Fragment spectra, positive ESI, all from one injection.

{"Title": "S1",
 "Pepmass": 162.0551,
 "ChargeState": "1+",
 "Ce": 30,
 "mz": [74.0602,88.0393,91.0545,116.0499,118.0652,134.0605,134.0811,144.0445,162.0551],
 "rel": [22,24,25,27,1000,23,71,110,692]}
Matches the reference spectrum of Indole-3-carboxylic acid. Formula C9H7NO2, ion [M+H]+, structure O=C(O)c1c[nH]c2ccccc12. RT 3.7 min.
Peak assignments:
162.0551 precursor
144.0445 C9H6NO+ (H2O lost)
134.0605 C8H8NO+ (CO lost)
118.0652 C8H8N+ (CO2 lost)
116.0499 C8H6N+ (CH2O2 lost)
91.0545 C7H7+ (C2HNO2 lost)

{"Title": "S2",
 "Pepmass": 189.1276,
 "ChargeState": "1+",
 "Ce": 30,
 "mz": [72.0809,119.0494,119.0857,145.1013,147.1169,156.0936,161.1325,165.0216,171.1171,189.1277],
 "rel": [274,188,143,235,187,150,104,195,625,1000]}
Composition C13H17O+; not identified further. Confidence 0.98. RT 3.6 min.
Peak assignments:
189.1277 precursor
171.1171 C13H15+ (H2O lost)
161.1325 C12H17+ (CO lost)
156.0936 C12H12+•
147.1169 C11H15+ (C2H2O lost)
145.1013 C11H13+ (C2H4O lost)
119.0857 C9H11+ (C4H6O lost)
119.0494 C8H7O+ (C5H10 lost)

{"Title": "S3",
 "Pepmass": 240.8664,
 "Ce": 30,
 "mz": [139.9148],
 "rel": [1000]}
No confident match or formula. RT 3.7 min.

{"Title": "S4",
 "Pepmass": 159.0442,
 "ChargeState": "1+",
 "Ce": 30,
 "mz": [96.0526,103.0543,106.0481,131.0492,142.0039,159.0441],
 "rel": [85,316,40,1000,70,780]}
Composition C10H7O2+; not identified further. May be an in-source fragment. Confidence 1.00. RT 3.7 min.
Peak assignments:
159.0441 precursor
131.0492 C9H7O+ (CO lost)
103.0543 C8H7+ (C2O2 lost)

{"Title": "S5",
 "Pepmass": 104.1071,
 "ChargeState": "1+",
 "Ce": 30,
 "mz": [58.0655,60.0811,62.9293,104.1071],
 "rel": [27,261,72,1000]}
[M]+ of C5H14NO: Choline, C[N+](C)(C)CCO. Likely class: Organonitrogen compounds. Confidence 0.91. RT 3.6 min.
Ranked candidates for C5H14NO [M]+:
91% Choline, C[N+](C)(C)CCO
9% none of these
Peak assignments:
104.1071 precursor
60.0811 C3H10N+ protonated trimethylamine
58.0655 C3H8N+ dimethyliminium

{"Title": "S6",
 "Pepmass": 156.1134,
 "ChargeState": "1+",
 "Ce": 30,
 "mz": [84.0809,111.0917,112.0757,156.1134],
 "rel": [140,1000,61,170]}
Ion C7H14N3O+, likely [M+H]+ of C7H13N3O; structure open. Confidence 0.71. RT 3.7 min.
Peak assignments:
156.1134 precursor
112.0757 C6H10NO+ (CH4N2 lost)
111.0917 C6H11N2+ (CH3NO lost)
84.0809 C5H10N+ (C2H4N2O lost)

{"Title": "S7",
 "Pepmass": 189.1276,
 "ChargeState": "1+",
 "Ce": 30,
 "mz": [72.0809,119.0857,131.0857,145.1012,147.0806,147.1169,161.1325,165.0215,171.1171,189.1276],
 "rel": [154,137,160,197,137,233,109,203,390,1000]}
Composition C13H17O+; not identified further. Confidence 0.98. RT 3.7 min.
Peak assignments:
189.1276 precursor
171.1171 C13H15+ (H2O lost)
161.1325 C12H17+ (CO lost)
147.1169 C11H15+ (C2H2O lost)
147.0806 C10H11O+ (C3H6 lost)
145.1012 C11H13+ (C2H4O lost)
131.0857 C10H11+ (C3H6O lost)
119.0857 C9H11+ (C4H6O lost)

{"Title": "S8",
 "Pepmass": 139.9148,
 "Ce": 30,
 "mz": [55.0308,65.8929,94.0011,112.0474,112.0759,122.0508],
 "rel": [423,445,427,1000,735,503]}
Unassigned. RT 3.7 min.

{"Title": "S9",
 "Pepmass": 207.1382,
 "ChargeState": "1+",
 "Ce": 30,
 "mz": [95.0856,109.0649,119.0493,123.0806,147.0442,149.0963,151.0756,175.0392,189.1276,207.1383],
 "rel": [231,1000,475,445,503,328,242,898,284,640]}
Composition C13H19O2+; not identified further. Confidence 0.98. RT 3.7 min.
Ranked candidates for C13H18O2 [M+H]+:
8% 3,5,5-trimethyl-4-[(E)-3-oxobut-1-enyl]cyclohex-2-en-1-one, CC(=O)C=CC1C(C)=CC(=O)CC1(C)C
3% 4-Oxo-b-ionone, CC(=O)C=CC1=C(C)C(=O)CCC1(C)C
89% none of these
Peak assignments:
207.1383 precursor
189.1276 C13H17O+ (H2O lost)
151.0756 C9H11O2+ (C4H8 lost)
149.0963 C10H13O+ (C3H6O lost)
123.0806 C8H11O+ (C5H8O lost)
119.0493 C8H7O+ (C5H12O lost)
109.0649 C7H9O+ (C6H10O lost)
95.0856 C7H11+

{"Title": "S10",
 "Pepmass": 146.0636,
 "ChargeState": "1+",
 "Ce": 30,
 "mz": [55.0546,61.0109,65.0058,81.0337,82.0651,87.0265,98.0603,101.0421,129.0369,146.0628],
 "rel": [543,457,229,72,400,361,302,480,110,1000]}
Not annotated. RT 3.7 min.

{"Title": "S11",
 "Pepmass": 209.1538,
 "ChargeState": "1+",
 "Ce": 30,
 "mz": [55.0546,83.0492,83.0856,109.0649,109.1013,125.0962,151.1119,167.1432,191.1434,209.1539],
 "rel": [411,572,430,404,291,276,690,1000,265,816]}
Composition C13H21O2+; not identified further. Confidence 1.00. RT 3.7 min.
Peak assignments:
209.1539 precursor
191.1434 C13H19O+ (H2O lost)
167.1432 C11H19O+ (C2H2O lost)
151.1119 C10H15O+ (C3H6O lost)
125.0962 C8H13O+ (C5H8O lost)
109.1013 C8H13+
109.0649 C7H9O+
83.0856 C6H11+
83.0492 C5H7O+
55.0546 C4H7+

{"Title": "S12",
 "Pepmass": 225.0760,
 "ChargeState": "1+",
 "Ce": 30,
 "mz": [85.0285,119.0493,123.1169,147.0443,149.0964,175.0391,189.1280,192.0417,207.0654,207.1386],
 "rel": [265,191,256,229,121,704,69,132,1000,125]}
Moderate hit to Sinapic acid, COc1cc(C=CC(=O)O)cc(OC)c1O; C11H12O5 as [M+H]+. The formula is firmer than the structure. RT 3.7 min.
Peak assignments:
207.0654 C11H11O4+ (H2O lost)
192.0417 C10H8O4+•
175.0391 C10H7O3+ (CH6O2 lost)
147.0443 C9H7O2+ (C2H6O3 lost)
119.0493 C8H7O+

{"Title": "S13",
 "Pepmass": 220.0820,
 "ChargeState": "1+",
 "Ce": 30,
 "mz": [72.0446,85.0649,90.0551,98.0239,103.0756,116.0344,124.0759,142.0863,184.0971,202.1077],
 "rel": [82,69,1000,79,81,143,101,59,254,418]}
Composition C8H14NO6+; not identified further. Confidence 0.93. RT 3.6 min.
Peak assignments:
103.0756 C5H11O2+
85.0649 C5H9O+

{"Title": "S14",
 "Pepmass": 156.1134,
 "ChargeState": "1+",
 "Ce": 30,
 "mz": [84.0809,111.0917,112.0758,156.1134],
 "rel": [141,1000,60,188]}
Ion C7H14N3O+, likely [M+H]+ of C7H13N3O; structure open. Likely class: Carboxylic acids and derivatives. Confidence 0.72. RT 3.6 min.
Peak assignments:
156.1134 precursor
112.0758 C6H10NO+ (CH4N2 lost)
111.0917 C6H11N2+ (CH3NO lost)
84.0809 C5H10N+ (C2H4N2O lost)

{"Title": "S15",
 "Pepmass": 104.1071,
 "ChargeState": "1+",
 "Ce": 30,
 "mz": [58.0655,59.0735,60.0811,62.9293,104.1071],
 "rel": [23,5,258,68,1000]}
[M]+ of C5H14NO: Choline, C[N+](C)(C)CCO. Likely class: Organonitrogen compounds. Confidence 0.91. RT 3.7 min.
Ranked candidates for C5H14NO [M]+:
91% Choline, C[N+](C)(C)CCO
9% none of these
Peak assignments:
104.1071 precursor
60.0811 C3H10N+ protonated trimethylamine
58.0655 C3H8N+ dimethyliminium

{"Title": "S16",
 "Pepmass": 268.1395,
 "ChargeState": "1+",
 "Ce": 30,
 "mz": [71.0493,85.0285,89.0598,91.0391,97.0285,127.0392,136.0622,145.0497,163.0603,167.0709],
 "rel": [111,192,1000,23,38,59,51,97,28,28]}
Ion C10H22NO7+, likely [M+NH4]+ of C10H18O7; structure open. Confidence 0.99. RT 3.6 min.
Ranked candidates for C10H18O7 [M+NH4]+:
5% CC(=O)CCOC1OC(CO)C(O)C(O)C1O (in silico)
4% 3,4-epoxybutyl-alpha-glucopyranoside, OCC1OC(OCCC2CO2)C(O)C(O)C1O
3% CC(=O)C(C)OC1OC(CO)C(O)C(O)C1O (in silico)
88% none of these
Peak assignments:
145.0497 C6H9O4+
127.0392 C6H7O3+
89.0598 C4H9O2+
85.0285 C4H5O2+
71.0493 C4H7O+

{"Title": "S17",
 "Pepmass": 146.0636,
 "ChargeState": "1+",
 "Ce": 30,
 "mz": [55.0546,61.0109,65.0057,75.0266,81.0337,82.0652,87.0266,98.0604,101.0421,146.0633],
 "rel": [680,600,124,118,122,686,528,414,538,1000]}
No confident match or formula. RT 3.6 min.

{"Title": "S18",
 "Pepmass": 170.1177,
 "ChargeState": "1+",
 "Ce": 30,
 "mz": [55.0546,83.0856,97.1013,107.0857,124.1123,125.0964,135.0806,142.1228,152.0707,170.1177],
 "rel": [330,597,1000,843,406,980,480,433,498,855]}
Composition C9H16NO2+; not identified further. Confidence 1.00. RT 3.6 min.
Peak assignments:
170.1177 precursor
142.1228 C8H16NO+ (CO lost)
135.0806 C9H11O+ (H2O + NH3 lost)
125.0964 C8H13O+ (CH3NO lost)
124.1123 C8H14N+ (CH2O2 lost)
107.0857 C8H11+ (CH5NO2 lost)
97.1013 C7H13+ (C2H3NO2 lost)
83.0856 C6H11+ (C3H5NO2 lost)
55.0546 C4H7+

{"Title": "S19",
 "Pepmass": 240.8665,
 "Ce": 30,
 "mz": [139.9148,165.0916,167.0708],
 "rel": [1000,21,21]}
No annotation. RT 3.7 min.

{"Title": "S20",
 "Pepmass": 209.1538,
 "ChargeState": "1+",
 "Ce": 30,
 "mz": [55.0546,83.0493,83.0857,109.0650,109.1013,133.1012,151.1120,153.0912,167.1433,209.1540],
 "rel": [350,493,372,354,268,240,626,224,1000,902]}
Composition C13H21O2+; not identified further. Confidence 1.00. RT 3.6 min.
Peak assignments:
209.1540 precursor
167.1433 C11H19O+ (C2H2O lost)
153.0912 C9H13O2+ (C4H8 lost)
151.1120 C10H15O+ (C3H6O lost)
133.1012 C10H13+ (C3H8O2 lost)
109.1013 C8H13+
109.0650 C7H9O+
83.0857 C6H11+
83.0493 C5H7O+
55.0546 C4H7+

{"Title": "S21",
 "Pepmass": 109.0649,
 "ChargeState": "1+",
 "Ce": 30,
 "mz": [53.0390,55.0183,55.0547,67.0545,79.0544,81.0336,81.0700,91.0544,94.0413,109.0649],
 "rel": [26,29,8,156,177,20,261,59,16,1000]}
Composition C7H9O+; not identified further. Confidence 1.00. RT 3.7 min.
Peak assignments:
109.0649 precursor
91.0544 C7H7+ (H2O lost)
81.0700 C6H9+ (CO lost)
81.0336 C5H5O+ (C2H4 lost)
79.0544 C6H7+ (CH2O lost)
67.0545 C5H7+ (C2H2O lost)
55.0183 C3H3O+ (C4H6 lost)
53.0390 C4H5+ (C3H4O lost)

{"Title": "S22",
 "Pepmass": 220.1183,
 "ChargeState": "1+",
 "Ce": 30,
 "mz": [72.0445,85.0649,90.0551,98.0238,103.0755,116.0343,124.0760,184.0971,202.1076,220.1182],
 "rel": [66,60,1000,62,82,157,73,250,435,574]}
Putatively pantothenic acid (C9H17NO5, [M+H]+): CC(C)(CO)C(O)C(=O)NCCC(=O)O. RT 3.7 min.
Peak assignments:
220.1182 precursor
202.1076 C9H16NO4+ (H2O lost)
184.0971 C9H14NO3+ (2 H2O lost)
124.0760 C7H10NO+ (C2H8O4 lost)
116.0343 C4H6NO3+ (*C(=O)NCCC(=O)O)
103.0755 C5H11O2+ (*C(O)C(C)(C)CO)
98.0238 C4H4NO2+
90.0551 C3H8NO2+
85.0649 C5H9O+
72.0445 C3H6NO+

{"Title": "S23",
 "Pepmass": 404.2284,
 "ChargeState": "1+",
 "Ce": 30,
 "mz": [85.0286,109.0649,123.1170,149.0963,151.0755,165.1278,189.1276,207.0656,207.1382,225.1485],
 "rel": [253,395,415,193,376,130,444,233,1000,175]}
Ion C19H34NO8+, likely [M+NH4]+ of C19H30O8; structure open. Confidence 0.99. RT 3.7 min.
Peak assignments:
225.1485 C13H21O3+
207.1382 C13H19O2+
207.0656 C11H11O4+
189.1276 C13H17O+
165.1278 C11H17O+
151.0755 C9H11O2+
149.0963 C10H13O+
123.1170 C9H15+
109.0649 C7H9O+
85.0286 C4H5O2+

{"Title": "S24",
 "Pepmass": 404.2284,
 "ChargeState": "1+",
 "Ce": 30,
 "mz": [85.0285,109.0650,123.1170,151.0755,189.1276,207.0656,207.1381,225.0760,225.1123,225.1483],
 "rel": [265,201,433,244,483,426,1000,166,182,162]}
Ion C19H34NO8+, likely [M+NH4]+ of C19H30O8; structure open. Confidence 0.90. RT 3.6 min.
Peak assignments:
225.1483 C13H21O3+
225.1123 C12H17O4+
207.1381 C13H19O2+
207.0656 C11H11O4+
189.1276 C13H17O+
151.0755 C9H11O2+
123.1170 C9H15+
109.0650 C7H9O+
85.0285 C4H5O2+

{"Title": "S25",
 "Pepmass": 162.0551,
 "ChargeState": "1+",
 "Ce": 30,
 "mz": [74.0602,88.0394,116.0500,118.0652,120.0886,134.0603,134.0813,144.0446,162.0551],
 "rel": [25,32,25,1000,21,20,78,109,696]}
Putatively Indole-3-carboxylic acid (C9H7NO2, [M+H]+): O=C(O)c1c[nH]c2ccccc12. Compound class: Indoles and derivatives. RT 3.6 min.
Peak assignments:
162.0551 precursor
144.0446 C9H6NO+ (H2O lost)
134.0603 C8H8NO+ (CO lost)
118.0652 C8H8N+ (CO2 lost)
116.0500 C8H6N+ (CH2O2 lost)

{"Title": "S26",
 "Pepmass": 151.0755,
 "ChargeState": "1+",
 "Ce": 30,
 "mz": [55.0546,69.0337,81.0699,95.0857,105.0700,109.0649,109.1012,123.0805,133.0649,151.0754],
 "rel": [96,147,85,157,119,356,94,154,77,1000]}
Composition C9H11O2+; not identified further. Confidence 1.00. RT 3.7 min.
Peak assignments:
151.0754 precursor
133.0649 C9H9O+ (H2O lost)
123.0805 C8H11O+ (CO lost)
109.0649 C7H9O+ (C2H2O lost)
105.0700 C8H9+ (CH2O2 lost)
95.0857 C7H11+ (C2O2 lost)
81.0699 C6H9+ (C3H2O2 lost)
69.0337 C4H5O+ (C5H6O lost)
55.0546 C4H7+ (C5H4O2 lost)

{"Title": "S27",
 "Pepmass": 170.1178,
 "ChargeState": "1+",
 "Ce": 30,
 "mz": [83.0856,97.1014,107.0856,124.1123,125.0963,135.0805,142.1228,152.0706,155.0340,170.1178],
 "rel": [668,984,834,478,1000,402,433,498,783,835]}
Composition C9H16NO2+; not identified further. Confidence 1.00. RT 3.7 min.
Peak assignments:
170.1178 precursor
142.1228 C8H16NO+ (CO lost)
135.0805 C9H11O+ (H2O + NH3 lost)
125.0963 C8H13O+ (CH3NO lost)
124.1123 C8H14N+ (CH2O2 lost)
107.0856 C8H11+ (CH5NO2 lost)
97.1014 C7H13+ (C2H3NO2 lost)
83.0856 C6H11+ (C3H5NO2 lost)

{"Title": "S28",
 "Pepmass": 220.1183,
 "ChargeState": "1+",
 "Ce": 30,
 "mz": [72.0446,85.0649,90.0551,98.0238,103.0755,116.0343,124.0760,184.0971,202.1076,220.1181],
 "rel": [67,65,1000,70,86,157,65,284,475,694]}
Level 2: pantothenic acid | C9H17NO5 | [M+H]+ | CC(C)(CO)C(O)C(=O)NCCC(=O)O. RT 3.6 min.
Peak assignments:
220.1181 precursor
202.1076 C9H16NO4+ (H2O lost)
184.0971 C9H14NO3+ (2 H2O lost)
124.0760 C7H10NO+ (C2H8O4 lost)
116.0343 C4H6NO3+ (*C(=O)NCCC(=O)O)
103.0755 C5H11O2+ (*C(O)C(C)(C)CO)
98.0238 C4H4NO2+
90.0551 C3H8NO2+
85.0649 C5H9O+
72.0446 C3H6NO+

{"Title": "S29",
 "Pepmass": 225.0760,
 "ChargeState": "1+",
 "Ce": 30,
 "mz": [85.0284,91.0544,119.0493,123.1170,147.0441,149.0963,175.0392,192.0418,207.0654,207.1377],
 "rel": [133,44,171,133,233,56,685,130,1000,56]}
[M+H]+, C11H12O5, COc1cc(C=CC(=O)O)cc(OC)c1O, Sinapic acid [level 2] May be an in-source fragment of S24. RT 3.6 min.
Peak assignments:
207.0654 C11H11O4+ (H2O lost)
192.0418 C10H8O4+•
175.0392 C10H7O3+ (CH6O2 lost)
147.0441 C9H7O2+ coumaroyl acylium
119.0493 C8H7O+
91.0544 C7H7+ benzyl/tropylium

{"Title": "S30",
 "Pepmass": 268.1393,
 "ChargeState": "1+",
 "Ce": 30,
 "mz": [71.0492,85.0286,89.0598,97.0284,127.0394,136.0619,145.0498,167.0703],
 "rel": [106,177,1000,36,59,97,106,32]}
Composition C10H22NO7+; not identified further. Confidence 1.00. RT 3.7 min.
Peak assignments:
145.0498 C6H9O4+
127.0394 C6H7O3+
89.0598 C4H9O2+
85.0286 C4H5O2+
71.0492 C4H7O+

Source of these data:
Species: Arabidopsis thaliana
Mass spectrometer: Thermo Q Exactive HF hybrid Orbitrap
This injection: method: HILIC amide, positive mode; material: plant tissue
Data set: Arabidopsis Nit1 knockout metabolomics
Repository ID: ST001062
